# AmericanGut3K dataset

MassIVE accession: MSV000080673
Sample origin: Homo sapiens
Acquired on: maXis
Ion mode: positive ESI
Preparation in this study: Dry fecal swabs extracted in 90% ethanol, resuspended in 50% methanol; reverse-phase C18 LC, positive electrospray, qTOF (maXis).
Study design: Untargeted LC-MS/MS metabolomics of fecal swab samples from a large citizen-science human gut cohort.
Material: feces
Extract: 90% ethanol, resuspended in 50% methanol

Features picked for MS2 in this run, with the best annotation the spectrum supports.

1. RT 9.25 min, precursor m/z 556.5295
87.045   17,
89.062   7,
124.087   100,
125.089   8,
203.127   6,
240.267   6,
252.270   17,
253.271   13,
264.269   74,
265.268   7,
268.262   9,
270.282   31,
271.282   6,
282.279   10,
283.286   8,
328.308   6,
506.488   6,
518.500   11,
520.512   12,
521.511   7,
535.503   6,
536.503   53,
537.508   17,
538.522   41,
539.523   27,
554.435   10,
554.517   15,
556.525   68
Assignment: Unassigned.

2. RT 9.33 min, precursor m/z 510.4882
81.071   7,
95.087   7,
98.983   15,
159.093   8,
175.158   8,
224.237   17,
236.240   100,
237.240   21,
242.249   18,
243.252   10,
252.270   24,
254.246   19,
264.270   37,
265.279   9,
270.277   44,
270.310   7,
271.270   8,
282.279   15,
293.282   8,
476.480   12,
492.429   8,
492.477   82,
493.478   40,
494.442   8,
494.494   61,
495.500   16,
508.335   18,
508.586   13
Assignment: Lipid: Cer 18:1;O2/14:0 (C32H63NO3, [M+H]+). Double-bond positions are not determined.
Peak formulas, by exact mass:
- 81.071: C6H9+
- 224.237: C15H30N+
- 252.270: C17H34N+
- 264.270: C18H34N+
- 282.279: C18H36NO+
- 492.477: C32H62NO2+ loss of H2O

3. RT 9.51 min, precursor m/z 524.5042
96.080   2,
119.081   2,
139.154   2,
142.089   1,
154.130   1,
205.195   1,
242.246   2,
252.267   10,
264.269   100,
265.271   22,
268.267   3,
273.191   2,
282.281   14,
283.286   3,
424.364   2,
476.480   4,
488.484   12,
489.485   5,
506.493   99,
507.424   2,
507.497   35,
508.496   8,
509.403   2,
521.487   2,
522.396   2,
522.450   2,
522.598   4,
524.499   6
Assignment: Cer 18:1;O2/15:0, C33H65NO3, [M+H]+; ceramide by its class-specific fragments.
Peak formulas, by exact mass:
- 264.269: C18H34N+
- 488.484: C33H62NO+ loss of 2 H2O
- 506.493: C33H64NO2+ loss of H2O
- 524.499: precursor

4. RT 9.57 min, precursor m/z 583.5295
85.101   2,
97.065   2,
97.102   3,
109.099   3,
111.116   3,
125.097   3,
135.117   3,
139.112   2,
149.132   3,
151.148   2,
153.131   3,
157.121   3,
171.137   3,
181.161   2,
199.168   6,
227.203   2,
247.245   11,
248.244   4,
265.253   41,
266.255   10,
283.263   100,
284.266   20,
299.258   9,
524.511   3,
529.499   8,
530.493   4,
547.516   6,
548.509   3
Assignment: C36H71O5+; most likely C36H70O5 as [M+H]+. No structure assigned. Likely class: Fatty Acyls.
Ranked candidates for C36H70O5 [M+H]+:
- 12-(12-hydroxyoctadecanoyloxy)octadecanoic acid, CCCCCCC(O)CCCCCCCCCCC(=O)OC(CCCCCC)CCCCCCCCCCC(=O)O, p=0.13
- 12-(7-hydroxyoctadecanoyloxy)octadecanoic acid, CCCCCCCCCCCC(O)CCCCCC(=O)OC(CCCCCC)CCCCCCCCCCC(=O)O, p=0.06
- not listed, p=0.81
Peak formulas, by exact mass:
- 265.253: C18H33O+
- 283.263: C18H35O2+
- 299.258: C18H35O3+
- 529.499: C36H65O2+ loss of 3 H2O

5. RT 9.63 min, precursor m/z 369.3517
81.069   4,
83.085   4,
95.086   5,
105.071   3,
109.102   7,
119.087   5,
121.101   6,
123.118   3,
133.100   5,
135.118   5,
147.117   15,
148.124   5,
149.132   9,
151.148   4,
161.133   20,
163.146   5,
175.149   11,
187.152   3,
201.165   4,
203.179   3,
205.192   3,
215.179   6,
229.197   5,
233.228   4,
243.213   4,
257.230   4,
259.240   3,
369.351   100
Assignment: Composition C27H45+; not identified further. Possibly formed in the source.
Peak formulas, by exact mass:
- 95.086: C7H11+
- 105.071: C8H9+
- 109.102: C8H13+
- 121.101: C9H13+
- 123.118: C9H15+
- 135.118: C10H15+
- 147.117: C11H15+
- 149.132: C11H17+
- 151.148: C11H19+
- 161.133: C12H17+
- 175.149: C13H19+
- 201.165: C15H21+
- 203.179: C15H23+
- 369.351: precursor
